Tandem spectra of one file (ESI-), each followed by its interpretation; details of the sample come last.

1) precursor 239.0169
strong (>30%): 64.952 [HS2-] 74.007 [C2H4NS-] 91.976 180.839
Interpretation: Cystine, NC(CSSCC(N)C(=O)O)C(=O)O; C6H12N2O4S2, [M-H]-. No standard was run. Retention 15.3 min. Collision energy 53.
Structure candidates for C6H12N2O4S2 [M-H]-, most likely first: Cystine, NC(CSSCC(N)C(=O)O)C(=O)O (0.93); something else (0.07)

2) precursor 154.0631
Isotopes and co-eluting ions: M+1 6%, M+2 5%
strong (>30%): 67.030 [C3H3N2- loss of C3H5NO2] 93.047 [C5H5N2- loss of CH3NO2] 137.037 [C6H5N2O2- loss of NH3] 154.063 [precursor]
medium (5-30%): 80.038 [C4H4N2-•] 110.073 [C5H8N3- loss of CO2]
Interpretation: The ion is C6H8N3O2-. Likely class: Carboxylic acids and derivatives. Retention 16.7 min. Collision energy 53.

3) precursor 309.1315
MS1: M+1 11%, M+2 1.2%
strong (>30%): 93.047 [C5H5N2-] 154.063 [C6H8N3O2-]
medium (5-30%): 52.018 67.030 [C3H3N2-] 68.926 246.097
Interpretation: The ion is C12H17N6O4-. Likely class: Carboxylic acids and derivatives. This ion alone may not settle the call. Retention 16.1 min. Collision energy 53.

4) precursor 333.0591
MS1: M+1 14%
strong (>30%): 78.959 [O3P-]
medium (5-30%): 96.971 [H2O4P-] 106.855 152.997 [C3H6O5P-] 158.065 193.814 241.012 249.148 271.132 293.354 333.059 [precursor]
Interpretation: Likely formula C9H19O11P ([M-H]-, ion C9H18O11P-). Retention 13.8 min. Collision energy 53.
Structure candidates for C9H19O11P [M-H]-, most likely first: Glycerylphosphoinositol, O=P(O)(OCC(O)CO)OC1C(O)C(O)C(O)C(O)C1O (0.38); O=P(O)(OCC(O)CO)OC1OC(CO)C(O)C(O)C1O (0.05); O=P(O)(OC(CO)CO)OC1C(O)C(O)C(O)C(O)C1O (in silico) (0.03); something else (0.54)

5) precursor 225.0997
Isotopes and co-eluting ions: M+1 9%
strong (>30%): 81.046 [C4H5N2-] 110.074 154.063 [C6H8N3O2- loss of C3H5NO]
medium (5-30%): 58.030 [C2H4NO-] 59.014 71.014 75.032 80.038 [C4H4N2-•] 89.025 91.976 93.046 [C5H5N2-] 121.947 218.125 225.100 [precursor]
Interpretation: C9H14N4O3, [M-H]-: Carnosine or an isomer (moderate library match). NCCC(=O)NC(Cc1cnc[nH]1)C(=O)O. Class: Peptidomimetics. Retention 16.9 min. Collision energy 53.

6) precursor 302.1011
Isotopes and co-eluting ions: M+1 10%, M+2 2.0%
strong (>30%): 78.959 [O3P-] 242.081 [C7H17NO6P- loss of C2H4O2]
medium (5-30%): 168.044 [C4H11NO4P-]
Interpretation: The ion is C9H21NO8P-. Likely class: Organic phosphoric acids and derivatives. Retention 14.2 min. Collision energy 53.

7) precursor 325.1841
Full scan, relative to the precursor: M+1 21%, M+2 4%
strong (>30%): 62.059 75.058 79.958 119.052 183.013 [C8H7O3S-] 197.028 [C9H9O3S-] 325.184 [precursor]
Interpretation: Likely formula C18H30O3S ([M-H]-, ion C18H29O3S-). Likely class: Benzene and substituted derivatives. Retention 32.3 min. Collision energy 53.
Structure candidates for C18H30O3S [M-H]-, most likely first: 4-dodecan-3-ylbenzenesulfonic acid, CCCCCCCCCC(CC)c1ccc(S(=O)(=O)O)cc1 (0.14); 2-dodecan-3-ylbenzenesulfonic acid, CCCCCCCCCC(CC)c1ccccc1S(=O)(=O)O (0.05); 4-dodecan-2-ylbenzenesulfonic acid, CCCCCCCCCCC(C)c1ccc(S(=O)(=O)O)cc1 (0.05); something else (0.76)

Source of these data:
Organism or sample type: Rattus norvegicus
Acquired on: Thermo Q Exactive Orbitrap
Time: 3 weeks treatment
Health: control (group housed)
Material: serum
Treatment: vehicle (saline)
Sample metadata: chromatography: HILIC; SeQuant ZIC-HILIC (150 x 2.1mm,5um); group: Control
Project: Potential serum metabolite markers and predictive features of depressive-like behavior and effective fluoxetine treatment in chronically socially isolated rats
